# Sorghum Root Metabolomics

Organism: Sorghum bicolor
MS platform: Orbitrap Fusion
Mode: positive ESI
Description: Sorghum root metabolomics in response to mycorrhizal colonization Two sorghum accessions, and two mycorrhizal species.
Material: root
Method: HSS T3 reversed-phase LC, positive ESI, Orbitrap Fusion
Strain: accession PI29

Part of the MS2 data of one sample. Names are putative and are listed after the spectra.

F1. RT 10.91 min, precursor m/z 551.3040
201.1635	100	C15H21+
111.0800	81
187.1479	81	C14H19+
173.1321	53	C13H17+
161.1320	53	C12H17+
189.1635	48	C14H21+
175.1477	44	C13H19+
145.1008	43	C11H13+
159.1164	42	C12H15+
147.1165	35	C11H15+
203.1791	35	C15H23+
149.1319	32	C11H17+
95.0851	28	C7H11+
121.1007	26	C9H13+
133.1010	26	C10H13+
109.1006	24	C8H13+
215.1787	23	C16H23+
119.0849	23	C9H11+
163.1479	21	C12H19+
299.1316	21
407.3304	21	C29H43O+
107.0853	20	C8H11+
199.1480	20	C15H19+
177.1634	18	C13H21+
205.1584	18	C14H21O+
135.1164	17	C10H15+
219.1739	17	C15H23O+
105.0695	16	C8H9+
213.1624	14	C16H21+
131.0849	13	C10H11+
123.1162	11	C9H15+
185.1322	11	C14H17+
311.1311	11
191.1787	10
207.1738	10
285.1144	10	C14H21O4S+
F2. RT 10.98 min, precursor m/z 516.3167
255.2105	100	C19H27+
301.2163	39
273.2209	18	C19H29O+
227.1794	17	C17H23+
199.1475	16	C15H19+
283.2057	10
161.1319	9	C12H17+
147.1165	9	C11H15+
109.1008	9	C8H13+
201.1631	9	C15H21+
173.1315	8	C13H17+
245.1537	8	C16H21O2+
159.1162	7	C12H15+
95.0853	7	C7H11+
133.1011	6	C10H13+
213.1637	6	C16H21+
175.1476	6	C13H19+
185.1327	6	C14H17+
145.1007	6	C11H13+
205.1227	6
119.0848	4	C9H11+
81.0692	4	C6H9+
105.0694	4	C8H9+
187.1480	4	C14H19+
131.0852	4
416.3389	4
177.0528	4
189.1631	4
193.1223	4
464.5538	4
299.2581	3
134.9340	3
117.9528	3
255.1839	3
F3. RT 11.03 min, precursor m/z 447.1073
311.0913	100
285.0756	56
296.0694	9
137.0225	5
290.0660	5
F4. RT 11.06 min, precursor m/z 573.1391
271.0599	100	C15H11O5+
137.0230	76	C7H5O3+
311.0910	67	C18H15O5+
447.1071	11	C25H19O8+
285.0753	8	C16H13O5+
437.1232	5
297.0759	4
555.1277	4
151.0386	3
F5. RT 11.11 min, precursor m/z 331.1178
225.0907	100	C15H13O2+
253.0857	88	C16H13O3+ (C2H6O3 lost)
221.0594	48	C15H9O2+
161.0593	37	C10H9O2+
193.0645	33	C14H9O+
137.0592	25	C8H9O2+
210.0668	25	C14H10O2+•
238.0624	22	C15H10O3+•
213.0905	19	C14H13O2+
269.0805	17	C16H13O4+ (C2H6O2 lost)
181.0643	16	C13H9O+
241.0859	16	C15H13O3+ (C3H6O3 lost)
254.0938	15	C16H14O3+•
165.0692	14	C13H9+
222.0674	12	C15H10O2+•
239.0691	12	C15H11O3+ (C3H8O3 lost)
182.0723	9
194.0729	8
209.0583	7	C14H9O2+
253.1939	7
285.1133	7
109.0645	6	C7H9O+
270.0870	6
242.0932	6
105.0698	6	C8H9+
284.1040	5
195.0804	5	C14H11O+
162.0666	5
149.0591	4	C9H9O2+
214.9904	4
F6. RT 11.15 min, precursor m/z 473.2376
135.1163	100	C10H15+
175.1478	81	C13H19+
193.1583	79	C13H21O+
109.1006	68	C8H13+
211.1690	35	C13H23O2+
119.0850	26	C9H11+
137.0957	21	C9H13O+
133.1006	18	C10H13+
151.1476	17	C11H19+
95.0851	15	C7H11+
107.0850	12	C8H11+
121.1005	12	C9H13+
123.0800	10	C8H11O+
149.1323	9	C11H17+
151.1113	9	C10H15O+
119.0335	9	C4H7O4+
123.1164	8	C9H15+
127.0389	8	C6H7O3+
165.1633	7	C12H21+
101.0233	6	C4H5O3+
109.0276	6	C6H5O2+
97.0276	5	C5H5O2+
109.0638	4
272.1675	3
226.9390	3
305.2199	3
F7. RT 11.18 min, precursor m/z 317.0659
302.0416	100	C15H10O7+•
317.0652	99	C16H13O7+ precursor
274.0468	13	C14H10O6+•
151.0383	7	C8H7O3+
F8. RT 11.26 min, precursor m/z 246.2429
246.2424	100	C14H32NO2+ precursor
88.0753	26
228.2323	21	C14H30NO+ (H2O lost)
106.0860	14
102.0910	10
202.2156	7	C12H28NO+ (C2H4O lost)
104.8815	6
101.0987	5
F9. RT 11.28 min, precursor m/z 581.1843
521.1628	100	C25H29O12+ (H5NaO2 lost)
581.1848	25	C25H34NaO14+ precursor
357.1152	17	C14H22NaO9+
461.1406	5	C21H26NaO10+
193.0853	5	C11H13O3+
213.0738	4
287.2012	3
391.0976	2
F10. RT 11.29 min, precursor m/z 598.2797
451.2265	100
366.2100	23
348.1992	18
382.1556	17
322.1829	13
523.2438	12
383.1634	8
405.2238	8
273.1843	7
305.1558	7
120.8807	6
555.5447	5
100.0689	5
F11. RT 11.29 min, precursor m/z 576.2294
145.0855	100	C7H13O3+
127.0751	23	C7H11O2+
558.2922	15
131.0703	8	C6H11O3+
534.4407	6
274.3340	5
F12. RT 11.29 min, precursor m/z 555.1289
537.1172	100	C31H21O9+ (H2O lost)
269.0806	23	C16H13O4+
417.0965	17	C24H17O7+
335.0548	8	C19H11O6+
522.0942	8
505.0914	7	C30H17O8+ (CH6O2 lost)
506.0992	5
519.1069	5	C31H19O8+ (2 H2O lost)
401.0652	5	C23H13O7+
402.0733	4
460.0943	3
295.0597	3
359.0913	3
488.0882	3
F13. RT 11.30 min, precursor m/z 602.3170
255.2106	100	C19H27+
301.2165	26
199.1476	18	C15H19+
273.2216	17
227.1794	16	C17H23+
127.0385	13	C6H7O3+
161.1320	12	C12H17+
133.1007	10	C10H13+
147.1163	9	C11H15+
109.1006	9	C8H13+
213.1635	9	C16H21+
105.0178	8	C3H5O4+
159.1167	8	C12H15+
85.0281	7	C4H5O2+
245.1526	7	C16H21O2+
185.1316	7	C14H17+
283.2049	7	C20H27O+
175.1481	6	C13H19+
145.1006	6	C11H13+
193.1216	6	C12H17O2+
95.0853	6	C7H11+
97.0278	5	C5H5O2+
201.1634	5	C15H21+
173.1321	5	C13H17+
109.0279	5	C6H5O2+
189.1633	5	C14H21+
205.1223	5	C13H17O2+
123.1170	4	C9H15+
87.0069	4	C3H3O3+
81.0692	4	C6H9+
187.1470	4	C14H19+
149.1330	4
179.1072	4
163.1474	4
131.0855	4
229.1951	4
F14. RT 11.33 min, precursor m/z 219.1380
131.0851	100	C10H11+ (C4H8O2 lost)
91.0538	99	C7H7+
133.1007	95	C10H13+ (C4H6O2 lost)
105.0694	92	C8H9+
119.0850	87	C9H11+
147.1165	82	C11H15+ (C3H4O2 lost)
173.1321	74	C13H17+ (CH2O2 lost)
159.1165	74	C12H15+ (C2H4O2 lost)
149.0594	67	C9H9O2+ (C5H10 lost)
117.0694	64	C9H9+
145.1008	59	C11H13+ (C3H6O2 lost)
131.0487	57	C9H7O+ (C5H12O lost)
93.0694	29	C7H9+
145.0644	27	C10H9O+ (C4H10O lost)
121.0644	26	C8H9O+ (C6H10O lost)
201.1269	24	C14H17O+ (H2O lost)
95.0851	23	C7H11+
81.0695	20	C6H9+
144.0929	17	C11H12+•
107.0852	17	C8H11+
103.0538	15	C8H7+
107.0486	15	C7H7O+
168.0930	15	C13H12+•
143.0853	14	C11H11+ (C3H8O2 lost)
163.0751	13	C10H11O2+ (C4H8 lost)
159.0800	12	C11H11O+ (C3H8O lost)
155.0853	12	C12H11+ (C2H8O2 lost)
158.1086	12	C12H14+•
149.1318	12	C11H17+ (C3H2O2 lost)
157.1006	10	C12H13+ (C2H6O2 lost)
135.0798	9	C9H11O+ (C5H8O lost)
115.0542	9	C9H7+
95.0488	8	C6H7O+
129.0693	8	C10H9+ (C4H10O2 lost)
183.1169	7	C14H15+ (2 H2O lost)
142.0774	7
F15. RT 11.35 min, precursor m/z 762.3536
271.2057	100	C19H27O+
127.0384	21	C6H7O3+
227.1791	21	C17H23+
253.1947	18	C19H25+
289.2160	18	C19H29O2+
243.2102	13	C18H27+
105.0175	10	C3H5O4+
85.0281	8	C4H5O2+
97.0282	7	C5H5O2+
317.2101	7	C20H29O3+
109.0280	7	C6H5O2+
229.1935	7	C17H25+
207.1393	6
145.0500	6	C6H9O4+
231.0502	6
299.2001	5	C20H27O2+
147.1162	5	C11H15+
225.1633	4	C17H21+
161.1320	4	C12H17+
99.0433	4
213.0398	3
135.1167	3
275.1995	3
159.1163	3
149.1317	3
F16. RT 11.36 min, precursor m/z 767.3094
357.2033	100	C20H30NaO4+
605.2601	32
519.2549	29	C26H40NaO9+
271.0428	24
561.2662	12
227.0527	10	C8H12NaO6+
705.3504	9
289.0510	5
491.2739	5	C29H40NaO5+
81.8955	4
680.2579	4
87.0023	4
F17. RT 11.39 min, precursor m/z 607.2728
271.0422	100	C9H12NaO8+
359.2191	64
607.2722	42	C29H44NaO12+ precursor
227.0522	30	C8H12NaO6+
289.0526	25	C9H14NaO9+
563.2830	22
521.2722	7	C28H41O9+ (CH3NaO3 lost)
185.0420	6	C6H10NaO5+
167.0311	5	C6H8NaO4+
245.0625	3
126.9993	3
253.0304	2
302.7845	2
F18. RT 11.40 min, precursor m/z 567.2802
271.2055	100	C19H27O+
243.1740	57	C17H23O+
199.1477	36	C15H19+
283.2054	34	C20H27O+
253.1946	26	C19H25+
301.2158	26	C20H29O2+
239.1790	24	C18H23+
241.1947	24	C18H25+
281.1899	24	C20H25O+
127.0384	22	C6H7O3+
257.1895	21	C18H25O+
197.1318	21	C15H17+
201.1633	20	C15H21+
225.1634	19	C17H21+
159.1163	19	C12H15+
287.2003	18	C19H27O2+
215.1790	18	C16H23+
227.1790	18	C17H23+
161.1321	17	C12H17+
147.1164	16	C11H15+
255.2103	16	C19H27+
133.1008	15	C10H13+
145.1007	15	C11H13+
185.1321	15	C14H17+
173.1321	14	C13H17+
237.1635	14	C18H21+
119.0850	13	C9H11+
273.2213	13	C19H29O+
171.1165	13	C13H15+
95.0850	13	C7H11+
189.1270	12	C13H17O+
299.2007	12
213.1633	11	C16H21+
157.1009	11	C12H13+
241.1587	11	C17H21O+
109.0278	11	C6H5O2+

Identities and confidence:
F1 (551.3040): Level 3: related to the [M+H]+ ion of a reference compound, C=C(C)C1CCC2(C(=O)O)CCC3(C)C(CCC4C5(C)CCC(=O)C(C)(C)C5C(O)CC43C)C12, with +O3S (+79.9568 Da). Ion C30H47O7S+, neutral C30H46O7S. Reads as sulfate added. The link is tentative.
F2 (516.3167): Likely formula C26H42O9 ([M+NH4]+, ion C26H46NO9+). (p = 0.98)
F3 (447.1073): Unassigned.
F4 (573.1391): Ion formula probably C31H25O11+.
F5 (331.1178): Likely formula C18H18O6 ([M+H]+, ion C18H19O6+). (p = 0.95).
Ranked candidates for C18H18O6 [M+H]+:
Ficusal, COc1cc(C2Oc3c(OC)cc(C=O)cc3C2CO)ccc1O (34%)
COc1cc(O)cc(C2Oc3c(OC)cc(C=O)cc3C2CO)c1 (5%)
3,4-bis(4-hydroxy-3-methoxyphenyl)oxolan-2-one, COc1cc(C2COC(=O)C2c2ccc(O)c(OC)c2)ccc1O (5%)
not listed (56%)
F6 (473.2376): The ion is C23H37O10+. Likely class: Fatty Acyls. (p = 0.99)
F7 (317.0659): The ion is C16H13O7+. Likely class: Flavonoids.
F8 (246.2429): The ion is C14H32NO2+. (p = 1.00)
F9 (581.1843): Likely formula C25H34O14 ([M+Na]+, ion C25H34NaO14+). (p = 0.98)
F10 (598.2797): Unknown.
F11 (576.2294): Likely formula C25H34O14 ([M+NH4]+, ion C25H38NO14+). Another ion of the same compound would help confirm this. (p = 0.92)
F12 (555.1289): Likely formula C31H22O10 ([M+H]+, ion C31H23O10+). (p = 0.96)
F13 (602.3170): Likely formula C29H44O12 ([M+NH4]+, ion C29H48NO12+). (p = 0.97)
F14 (219.1380): The ion is C14H19O2+. (p = 1.00)
F15 (762.3536): Likely formula C35H52O17 ([M+NH4]+, ion C35H56NO17+). Likely class: Prenol lipids. (p = 0.96)
F16 (767.3094): Likely formula C35H52O17 ([M+Na]+, ion C35H52NaO17+). Likely class: Prenol lipids. (p = 0.92)
F17 (607.2728): Likely formula C29H44O12 ([M+Na]+, ion C29H44NaO12+). (p = 0.99)
F18 (567.2802): The ion is C29H43O11+.
